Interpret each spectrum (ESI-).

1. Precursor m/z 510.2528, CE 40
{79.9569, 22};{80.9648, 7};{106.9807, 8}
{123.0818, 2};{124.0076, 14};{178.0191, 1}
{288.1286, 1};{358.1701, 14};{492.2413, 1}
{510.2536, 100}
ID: Ion C26H40NO7S-, likely [M-H]- of C26H41NO7S; structure open. Retention 9.4 min.
Assigned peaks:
- 80.9648: HO3S-
- 106.9807: C2H3O3S-
- 123.0818: C8H11O-
- 124.0076: C2H6NO3S-
- 358.1701: C17H28NO5S-
- 510.2536: C26H40NO7S- (precursor)

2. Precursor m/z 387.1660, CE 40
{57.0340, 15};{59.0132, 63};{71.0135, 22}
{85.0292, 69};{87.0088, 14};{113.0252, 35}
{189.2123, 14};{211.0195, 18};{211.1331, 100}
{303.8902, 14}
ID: Ion C18H27O9-, likely [M-H]- of C18H28O9; structure open. Retention 9.6 min.
Assigned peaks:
- 57.0340: C3H5O-
- 59.0132: C2H3O2-
- 71.0135: C3H3O2-
- 85.0292: C4H5O2-
- 87.0088: C3H3O3-
- 113.0252: C5H5O3-
- 211.1331: C12H19O3-

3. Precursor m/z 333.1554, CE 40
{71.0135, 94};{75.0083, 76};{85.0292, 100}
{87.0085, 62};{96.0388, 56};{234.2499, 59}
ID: Ion formula probably C15H25O8-. Retention 9.2 min.
Assigned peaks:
- 71.0135: C3H3O2-
- 75.0083: C2H3O3-
- 85.0292: C4H5O2-
- 87.0085: C3H3O3-

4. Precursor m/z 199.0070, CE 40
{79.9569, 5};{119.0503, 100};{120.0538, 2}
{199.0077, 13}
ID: Ion C8H7O4S-, likely [M-H]- of C8H8O4S; structure open. Likely class: Organic sulfuric acids and derivatives. Retention 9.4 min.
Assigned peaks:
- 119.0503: C8H7O-
- 199.0077: C8H7O4S- (precursor)
Candidates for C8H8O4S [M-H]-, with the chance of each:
- (3-ethenylphenyl)oxidanesulfonic acid, C=Cc1cccc(OS(=O)(=O)O)c1 19%
- 4-vinylphenol sulfate, C=Cc1ccc(OS(=O)(=O)O)cc1 9%
- 2-phenylethenyl hydrogen sulfate, O=S(=O)(O)OC=Cc1ccccc1 4%
- not listed 68%

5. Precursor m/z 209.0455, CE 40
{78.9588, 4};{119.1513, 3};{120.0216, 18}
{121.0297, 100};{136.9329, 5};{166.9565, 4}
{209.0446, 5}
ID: Ion C10H9O5-, likely [M-H]- of C10H10O5; structure open. Retention 8.7 min.
Assigned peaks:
- 120.0216: C7H4O2-•
- 121.0297: C7H5O2-
- 209.0446: C10H9O5- (precursor)

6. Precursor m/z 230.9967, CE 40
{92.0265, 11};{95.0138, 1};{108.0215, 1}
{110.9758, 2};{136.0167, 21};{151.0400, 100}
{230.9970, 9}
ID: Ion C8H7O6S-, likely [M-H]- of C8H8O6S; structure open. Retention 8.8 min.
Assigned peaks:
- 92.0265: C6H4O-•
- 136.0167: C7H4O3-•
- 151.0400: C8H7O3-
- 230.9970: C8H7O6S- (precursor)
Candidates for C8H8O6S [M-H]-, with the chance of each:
- methyl-4-hydroxybenzoate O-sulfate, COC(=O)c1ccc(OS(=O)(=O)O)cc1 49%
- Vanillin-4-sulfate, COc1cc(C=O)ccc1OS(=O)(=O)O 4%
- COC(=O)c1cccc(OS(=O)(=O)O)c1 (in silico) 3%
- not listed 44%

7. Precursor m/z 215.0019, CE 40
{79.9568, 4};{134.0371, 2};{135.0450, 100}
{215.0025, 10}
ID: Ion C8H7O5S-, likely [M-H]- of C8H8O5S; structure open. Retention 9.3 min.
Assigned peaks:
- 135.0450: C8H7O2-
- 215.0025: C8H7O5S- (precursor)
Candidates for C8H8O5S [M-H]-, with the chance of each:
- (5-ethenyl-2-hydroxyphenyl)oxidanesulfonic acid, C=Cc1ccc(O)c(OS(=O)(=O)O)c1 21%
- (4-ethenyl-2-hydroxyphenyl) hydrogen sulfate, C=Cc1ccc(OS(=O)(=O)O)c(O)c1 (in silico) 4%
- not listed 75%

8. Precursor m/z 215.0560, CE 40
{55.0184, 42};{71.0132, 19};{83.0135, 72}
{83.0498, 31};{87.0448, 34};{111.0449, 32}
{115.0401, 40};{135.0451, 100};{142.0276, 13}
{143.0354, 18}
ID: Ion C9H11O6-, likely [M-H]- of C9H12O6; structure open. Retention 9.5 min.
Assigned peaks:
- 55.0184: C3H3O-
- 71.0132: C3H3O2-
- 83.0135: C4H3O2-
- 83.0498: C5H7O-
- 87.0448: C4H7O2-
- 111.0449: C6H7O2-
- 115.0401: C5H7O3-
- 135.0451: C8H7O2-
- 142.0276: C6H6O4-•
- 143.0354: C6H7O4-
Candidates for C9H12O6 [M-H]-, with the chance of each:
- COC1=C(O)C(=O)C(C)(O)C1(O)C(C)=O (in silico) 16%
- methyl 2-(2-hydroxy-3-methoxy-5-oxofuran-2-yl)propanoate, COC(=O)C(C)C1(O)OC(=O)C=C1OC 9%
- not listed 75%

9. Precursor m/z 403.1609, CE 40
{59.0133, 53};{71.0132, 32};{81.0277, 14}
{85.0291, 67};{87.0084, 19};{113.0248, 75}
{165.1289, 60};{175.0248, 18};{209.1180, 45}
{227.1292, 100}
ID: The ion is C18H27O10-. Retention 9.5 min.
Assigned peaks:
- 59.0133: C2H3O2-
- 71.0132: C3H3O2-
- 85.0291: C4H5O2-
- 87.0084: C3H3O3-
- 113.0248: C5H5O3-
- 165.1289: C11H17O-
- 175.0248: C6H7O6-
- 209.1180: C12H17O3-
- 227.1292: C12H19O4-

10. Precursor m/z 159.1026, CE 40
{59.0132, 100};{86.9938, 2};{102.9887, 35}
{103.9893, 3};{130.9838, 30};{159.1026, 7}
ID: The ion is C8H15O3-. Retention 9.7 min.
Assigned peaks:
- 59.0132: C2H3O2-
- 159.1026: C8H15O3- (precursor)

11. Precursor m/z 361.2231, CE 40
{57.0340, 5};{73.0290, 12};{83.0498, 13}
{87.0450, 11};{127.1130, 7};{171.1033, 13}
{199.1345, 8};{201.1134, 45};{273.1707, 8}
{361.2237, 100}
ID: Ion C18H33O7-, likely [M-H]- of C18H34O7; structure open. Likely class: Fatty Acyls. Retention 8.7 min.
Assigned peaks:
- 57.0340: C3H5O-
- 73.0290: C3H5O2-
- 83.0498: C5H7O-
- 87.0450: C4H7O2-
- 127.1130: C8H15O-
- 171.1033: C9H15O3-
- 199.1345: C11H19O3-
- 201.1134: C10H17O4-
- 273.1707: C14H25O5-
- 361.2237: C18H33O7- (precursor)

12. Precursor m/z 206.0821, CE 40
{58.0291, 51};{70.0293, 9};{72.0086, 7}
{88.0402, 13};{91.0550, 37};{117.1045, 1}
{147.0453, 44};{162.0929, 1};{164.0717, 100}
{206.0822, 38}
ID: [M-H]-, C11H13NO3, N(C(C)=O)C(Cc1ccccc1)C(=O)O, N-acetylphenylalanine [level 2] Stereochemistry is not determined. Retention 8.8 min.
Assigned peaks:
- 58.0291: C2H4NO-
- 70.0293: C3H4NO-
- 72.0086: C2H2NO2-
- 91.0550: C7H7- (piece *Cc1ccccc1)
- 147.0453: C9H7O2- (piece *C(Cc1ccccc1)C(=O)O)
- 162.0929: C10H12NO-
- 164.0717: C9H10NO2-
- 206.0822: C11H12NO3- (precursor)

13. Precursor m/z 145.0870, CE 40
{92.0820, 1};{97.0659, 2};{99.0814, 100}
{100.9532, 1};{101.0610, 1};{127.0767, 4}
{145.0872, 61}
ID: The ion is C7H13O3-. Retention 9.3 min.
Assigned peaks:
- 99.0814: C6H11O-
- 127.0767: C7H11O2-
- 145.0872: C7H13O3- (precursor)

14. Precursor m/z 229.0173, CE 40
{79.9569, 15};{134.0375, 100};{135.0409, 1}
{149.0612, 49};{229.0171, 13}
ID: Ion C9H9O5S-, likely [M-H]- of C9H10O5S; structure open. Likely class: Organic sulfuric acids and derivatives. Retention 9.4 min.
Assigned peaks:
- 134.0375: C8H6O2-•
- 149.0612: C9H9O2-
- 229.0171: C9H9O5S- (precursor)
Candidates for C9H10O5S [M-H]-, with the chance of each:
- 4-vinylguaiacol sulfate, C=Cc1ccc(OS(=O)(=O)O)c(OC)c1 49%
- not listed 51%

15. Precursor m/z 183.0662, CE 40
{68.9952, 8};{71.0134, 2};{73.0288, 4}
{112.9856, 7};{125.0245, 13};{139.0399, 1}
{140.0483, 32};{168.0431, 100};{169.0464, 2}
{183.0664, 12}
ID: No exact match. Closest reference: 1-(2,4-Dihydroxy-6-methoxyphenyl)ethan-1-one, COc1cc(O)cc(O)c1C(C)=O ([M-H]- 181.0506), shifted by +2.0157 (+H2). 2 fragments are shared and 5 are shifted. Likely C9H12O4, observed as [M-H]-. The scaffold is a hypothesis. Retention 9.9 min.
Assigned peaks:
- 71.0134: C3H3O2-
- 125.0245: C6H5O3-
- 139.0399: C7H7O3-
- 140.0483: C7H8O3-•
- 168.0431: C8H8O4-•
- 183.0664: C9H11O4- (precursor)

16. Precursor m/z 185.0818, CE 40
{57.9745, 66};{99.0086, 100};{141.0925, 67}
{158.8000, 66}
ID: The ion is C9H13O4-. Retention 8.9 min.
Assigned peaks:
- 99.0086: C4H3O3-
- 141.0925: C8H13O2-

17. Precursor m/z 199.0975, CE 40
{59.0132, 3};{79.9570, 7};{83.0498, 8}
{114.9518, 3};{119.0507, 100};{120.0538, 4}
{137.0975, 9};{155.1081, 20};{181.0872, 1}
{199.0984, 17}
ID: Ion C10H15O4-, likely [M-H]- of C10H16O4; structure open. Retention 9.6 min.
Assigned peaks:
- 83.0498: C5H7O-
- 119.0507: C8H7O-
- 137.0975: C9H13O-
- 155.1081: C9H15O2-
- 199.0984: C10H15O4- (precursor)

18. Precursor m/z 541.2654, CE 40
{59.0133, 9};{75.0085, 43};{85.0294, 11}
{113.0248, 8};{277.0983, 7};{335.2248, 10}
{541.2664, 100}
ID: Ion C27H41O11-, likely [M-H]- of C27H42O11; structure open. Retention 9.2 min.
Assigned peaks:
- 59.0133: C2H3O2-
- 75.0085: C2H3O3-
- 85.0294: C4H5O2-
- 113.0248: C5H5O3-
- 541.2664: C27H41O11- (precursor)
Candidates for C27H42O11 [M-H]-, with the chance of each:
- CC12CCC(O)CC1CCC1C2C(O)CC2(C)C1CCC2(O)C(=O)COC1OC(C(=O)O)C(O)C(O)C1O 21%
- not listed 79%

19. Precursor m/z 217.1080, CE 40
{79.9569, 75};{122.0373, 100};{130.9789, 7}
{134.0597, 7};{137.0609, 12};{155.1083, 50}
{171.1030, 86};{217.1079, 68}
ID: The ion is C10H17O5-. Retention 8.7 min.
Assigned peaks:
- 122.0373: C7H6O2-•
- 137.0609: C8H9O2-
- 155.1083: C9H15O2-
- 171.1030: C9H15O3-
- 217.1079: C10H17O5- (precursor)

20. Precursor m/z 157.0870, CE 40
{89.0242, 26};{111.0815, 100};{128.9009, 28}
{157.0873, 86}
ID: The ion is C8H13O3-. Retention 9.6 min.
Assigned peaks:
- 89.0242: C3H5O3-
- 111.0815: C7H11O-
- 157.0873: C8H13O3- (precursor)

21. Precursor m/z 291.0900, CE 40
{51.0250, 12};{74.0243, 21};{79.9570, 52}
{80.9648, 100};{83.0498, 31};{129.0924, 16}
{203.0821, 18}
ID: Ion C12H19O6S-, likely [M-H]- of C12H20O6S; structure open. Retention 9.2 min.
Assigned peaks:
- 51.0250: C4H3-
- 80.9648: HO3S-
- 83.0498: C5H7O-
- 129.0924: C7H13O2-

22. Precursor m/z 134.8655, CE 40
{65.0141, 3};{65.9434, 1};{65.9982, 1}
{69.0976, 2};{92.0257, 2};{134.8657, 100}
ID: Unknown. Retention 9.9 min.

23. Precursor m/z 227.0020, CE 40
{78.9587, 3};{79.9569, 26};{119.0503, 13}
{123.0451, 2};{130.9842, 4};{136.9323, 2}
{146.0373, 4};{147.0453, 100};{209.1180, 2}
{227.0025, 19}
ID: Ion C9H7O5S-, likely [M-H]- of C9H8O5S; structure open. Retention 9.6 min.
Assigned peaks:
- 119.0503: C8H7O-
- 147.0453: C9H7O2-
- 227.0025: C9H7O5S- (precursor)
Candidates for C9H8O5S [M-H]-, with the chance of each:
- {4-[(1E)-3-oxoprop-1-en-1-yl]phenyl}oxidanesulfonic acid, O=CC=Cc1ccc(OS(=O)(=O)O)cc1 10%
- not listed 90%

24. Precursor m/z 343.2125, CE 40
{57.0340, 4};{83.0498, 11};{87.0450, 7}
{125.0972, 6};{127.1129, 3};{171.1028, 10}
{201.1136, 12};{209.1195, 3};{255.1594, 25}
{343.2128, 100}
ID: The ion is C18H31O6-. Likely class: Fatty Acyls. Retention 9.5 min.
Assigned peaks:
- 57.0340: C3H5O-
- 83.0498: C5H7O-
- 87.0450: C4H7O2-
- 125.0972: C8H13O-
- 127.1129: C8H15O-
- 171.1028: C9H15O3-
- 201.1136: C10H17O4-
- 255.1594: C14H23O4-
- 343.2128: C18H31O6- (precursor)

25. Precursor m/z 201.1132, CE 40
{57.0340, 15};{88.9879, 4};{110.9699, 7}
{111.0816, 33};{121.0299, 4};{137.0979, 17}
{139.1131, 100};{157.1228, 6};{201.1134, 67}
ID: Ion C10H17O4-, likely [M-H]- of C10H18O4; structure open. Retention 9.8 min.
Assigned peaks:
- 57.0340: C3H5O-
- 111.0816: C7H11O-
- 121.0299: C7H5O2-
- 137.0979: C9H13O-
- 139.1131: C9H15O-
- 157.1228: C9H17O2-
- 201.1134: C10H17O4- (precursor)
Candidates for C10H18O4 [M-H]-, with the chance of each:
- Sebacic acid, O=C(O)CCCCCCCCC(=O)O 25%
- 4,5-dimethyloctanedioic acid, CC(CCC(=O)O)C(C)CCC(=O)O 5%
- not listed 70%

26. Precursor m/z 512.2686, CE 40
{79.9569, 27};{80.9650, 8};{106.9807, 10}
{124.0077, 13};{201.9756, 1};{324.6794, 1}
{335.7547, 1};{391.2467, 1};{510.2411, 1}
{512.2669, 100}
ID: Ion C26H42NO7S-, likely [M-H]- of C26H43NO7S; structure open. Likely class: Steroids and steroid derivatives. Retention 9.6 min.
Assigned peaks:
- 80.9650: HO3S-
- 106.9807: C2H3O3S-
- 124.0077: C2H6NO3S-
- 512.2669: C26H42NO7S- (precursor)
Candidates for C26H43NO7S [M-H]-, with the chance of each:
- CC(C=CC(=O)NCCS(=O)(=O)O)C1CCC2C3C(O)C(O)C4CC(O)CCC4(C)C3CCC12C 9%
- CC(CCC(=O)NCCS(=O)(=O)O)C1CCC2C3C(O)C=C4CC(O)CCC4(C)C3CC(O)C12C (in silico) 4%
- not listed 87%

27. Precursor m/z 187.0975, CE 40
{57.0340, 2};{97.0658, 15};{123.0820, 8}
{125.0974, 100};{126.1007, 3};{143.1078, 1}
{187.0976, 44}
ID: [M-H]-, C9H16O4, O=C(O)CCCCCCCC(=O)O, Azelaic acid [level 2] Lipid shorthand: FA 9:1;O2. Retention 9.2 min.
Assigned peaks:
- 57.0340: C3H5O-
- 97.0658: C6H9O-
- 123.0820: C8H11O-
- 125.0974: C8H13O-
- 143.1078: C8H15O2-
- 187.0976: C9H15O4- (precursor)

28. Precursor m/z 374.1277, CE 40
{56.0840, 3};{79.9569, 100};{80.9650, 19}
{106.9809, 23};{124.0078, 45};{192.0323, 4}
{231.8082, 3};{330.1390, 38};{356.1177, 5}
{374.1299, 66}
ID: Ion C16H24NO7S-, likely [M-H]- of C16H25NO7S; structure open. Likely class: Fatty Acyls. Retention 8.9 min.
Assigned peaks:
- 80.9650: HO3S-
- 106.9809: C2H3O3S-
- 124.0078: C2H6NO3S-
- 330.1390: C15H24NO5S-
- 356.1177: C16H22NO6S-
- 374.1299: C16H24NO7S- (precursor)

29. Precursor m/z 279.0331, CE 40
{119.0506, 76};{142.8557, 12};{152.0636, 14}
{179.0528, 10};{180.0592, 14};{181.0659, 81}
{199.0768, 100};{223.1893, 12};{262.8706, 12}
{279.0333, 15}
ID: Ion C13H11O5S-, likely [M-H]- of C13H12O5S; structure open. Likely class: Organic sulfuric acids and derivatives. Retention 9.4 min.
Assigned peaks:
- 119.0506: C8H7O-
- 152.0636: C12H8-•
- 179.0528: C10H11OS-
- 181.0659: C13H9O-
- 199.0768: C13H11O2-
- 279.0333: C13H11O5S- (precursor)
Candidates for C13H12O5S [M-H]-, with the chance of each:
- O=S(=O)(O)Oc1ccc(C(O)c2ccccc2)cc1 (in silico) 17%
- not listed 83%

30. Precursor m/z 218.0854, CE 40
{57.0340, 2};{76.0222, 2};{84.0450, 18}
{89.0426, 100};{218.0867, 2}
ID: Ion C9H16NO3S-, likely [M-H]- of C9H17NO3S; structure open. Likely class: Carboxylic acids and derivatives. Retention 9.4 min.
Assigned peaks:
- 84.0450: C4H6NO-
- 89.0426: C4H9S-
- 218.0867: C9H16NO3S- (precursor)

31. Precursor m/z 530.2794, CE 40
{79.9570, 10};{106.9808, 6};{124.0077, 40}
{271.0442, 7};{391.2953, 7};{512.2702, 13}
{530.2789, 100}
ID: Ion C26H44NO8S-, likely [M-H]- of C26H45NO8S; structure open. Likely class: Steroids and steroid derivatives. Retention 9.5 min.
Assigned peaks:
- 106.9808: C2H3O3S-
- 124.0077: C2H6NO3S-
- 271.0442: C15H11O3S-
- 512.2702: C26H42NO7S-
- 530.2789: C26H44NO8S- (precursor)
Candidates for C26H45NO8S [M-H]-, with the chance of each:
- CC(CCC(=O)NCCS(=O)(=O)O)C1CCC2C3C(O)CC4C(O)C(O)CCC4(C)C3CC(O)C12C 11%
- CC(CC(O)C(=O)NCCS(=O)(=O)O)C1CC(O)C2C3C(O)CC4CC(O)CCC4(C)C3CCC12C 4%
- CC(CCC(=O)NCCS(=O)(=O)O)C1CCC2(O)C3C(O)CC4CC(O)CC(O)C4(C)C3CCC12C 3%
- CC(CCC(=O)NCCS(=O)(=O)O)C1CCC2C3C(O)C(O)C4CC(O)CCC4(C)C3CC(O)C12C (in silico) 3%
- not listed 79%

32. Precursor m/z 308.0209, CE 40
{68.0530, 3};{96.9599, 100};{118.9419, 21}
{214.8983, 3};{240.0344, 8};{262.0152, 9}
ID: The ion is C11H11NNaO6S-. This ion alone may not settle the call. Retention 9.2 min.
Assigned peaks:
- 96.9599: HO4S-
- 240.0344: C10H10NO4S-
- 262.0152: C10H9NNaO4S-

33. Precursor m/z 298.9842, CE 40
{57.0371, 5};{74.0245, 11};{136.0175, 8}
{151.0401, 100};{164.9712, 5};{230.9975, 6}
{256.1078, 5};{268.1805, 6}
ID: Ion C9H8NaO8S-, likely [M-H+HCOONa]- of C8H8O6S; structure open. This ion alone may not settle the call. Retention 8.8 min.
Assigned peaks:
- 151.0401: C8H7O3-
- 230.9975: C8H7O6S-

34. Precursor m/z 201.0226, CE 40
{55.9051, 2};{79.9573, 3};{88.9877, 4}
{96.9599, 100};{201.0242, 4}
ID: The ion is C8H9O4S-. Retention 8.9 min.
Assigned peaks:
- 96.9599: HO4S-
- 201.0242: C8H9O4S- (precursor)

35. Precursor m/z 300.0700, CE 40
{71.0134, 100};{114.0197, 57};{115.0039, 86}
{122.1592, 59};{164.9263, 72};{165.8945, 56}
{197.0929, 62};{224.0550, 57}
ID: Ion C10H15NNaO8-, likely [M-H+HCOONa]- of C9H15NO6; structure open. Likely class: Carboxylic acids and derivatives. This ion alone may not settle the call. Retention 8.6 min.
Assigned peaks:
- 71.0134: C3H3O2-
- 114.0197: C4H4NO3-
- 115.0039: C4H3O4-
- 224.0550: C8H11NNaO5-

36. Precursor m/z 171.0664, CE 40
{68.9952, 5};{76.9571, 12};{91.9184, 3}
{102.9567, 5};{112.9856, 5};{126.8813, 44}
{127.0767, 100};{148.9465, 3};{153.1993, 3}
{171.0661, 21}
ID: Ion C8H11O4-, likely [M-H]- of C8H12O4; structure open. Retention 8.7 min.
Assigned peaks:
- 127.0767: C7H11O2-
- 171.0661: C8H11O4- (precursor)
Candidates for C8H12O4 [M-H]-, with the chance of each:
- 1,4-Cyclohexanedicarboxylic acid, O=C(O)C1CCC(C(=O)O)CC1 20%
- cyclohexane-1,1-dicarboxylic acid, O=C(O)C1(C(=O)O)CCCCC1 7%
- 1,2-Cyclohexanedicarboxylic acid, O=C(O)C1CCCCC1C(=O)O 6%
- 1,3-Cyclohexanedicarboxylic acid, O=C(O)C1CCCC(C(=O)O)C1 5%
- not listed 62%

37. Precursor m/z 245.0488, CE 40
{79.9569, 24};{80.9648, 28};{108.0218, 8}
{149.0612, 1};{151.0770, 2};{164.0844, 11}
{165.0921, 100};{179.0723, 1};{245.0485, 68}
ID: The ion is C10H13O5S-. Likely class: Organic sulfuric acids and derivatives. Retention 9.8 min.
Assigned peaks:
- 80.9648: HO3S-
- 164.0844: C10H12O2-•
- 165.0921: C10H13O2-
- 245.0485: C10H13O5S- (precursor)

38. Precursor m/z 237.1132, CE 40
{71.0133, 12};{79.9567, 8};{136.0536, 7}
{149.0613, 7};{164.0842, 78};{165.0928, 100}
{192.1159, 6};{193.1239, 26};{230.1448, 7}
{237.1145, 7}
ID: Ion C13H17O4-, likely [M-H]- of C13H18O4; structure open. Likely class: Benzene and substituted derivatives. Retention 9.7 min.
Assigned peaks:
- 71.0133: C3H3O2-
- 149.0613: C9H9O2-
- 164.0842: C10H12O2-•
- 165.0928: C10H13O2-
- 193.1239: C12H17O2-
- 237.1145: C13H17O4- (precursor)
Candidates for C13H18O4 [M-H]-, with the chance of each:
- 2-(3-tert-butyl-4-hydroxyphenoxy)propanoic acid, CC(Oc1ccc(O)c(C(C)(C)C)c1)C(=O)O 39%
- not listed 61%

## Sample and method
Organism or sample type: Canis lupus familiaris
Acquired on: Thermo Q Exactive Orbitrap
Material: serum
Run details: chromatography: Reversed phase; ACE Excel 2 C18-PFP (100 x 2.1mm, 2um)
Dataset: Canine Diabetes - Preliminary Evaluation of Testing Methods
